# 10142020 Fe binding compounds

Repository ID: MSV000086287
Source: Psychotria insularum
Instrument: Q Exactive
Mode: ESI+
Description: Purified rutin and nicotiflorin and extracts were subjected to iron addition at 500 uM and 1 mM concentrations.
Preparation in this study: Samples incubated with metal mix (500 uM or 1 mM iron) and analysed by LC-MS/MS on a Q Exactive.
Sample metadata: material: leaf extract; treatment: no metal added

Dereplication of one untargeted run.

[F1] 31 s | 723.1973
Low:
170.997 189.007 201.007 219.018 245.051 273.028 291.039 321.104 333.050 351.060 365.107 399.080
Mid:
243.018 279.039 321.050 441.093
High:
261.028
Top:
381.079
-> Best formula C21H39NO23S as [M+NH4]+; not identified further.

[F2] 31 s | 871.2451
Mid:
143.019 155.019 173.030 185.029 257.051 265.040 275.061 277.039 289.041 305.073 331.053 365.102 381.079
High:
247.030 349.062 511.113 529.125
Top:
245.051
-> No confident match or formula.

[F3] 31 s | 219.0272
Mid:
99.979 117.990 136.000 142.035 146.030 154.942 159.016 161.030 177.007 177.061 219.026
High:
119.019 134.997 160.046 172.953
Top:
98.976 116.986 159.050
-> No annotation.
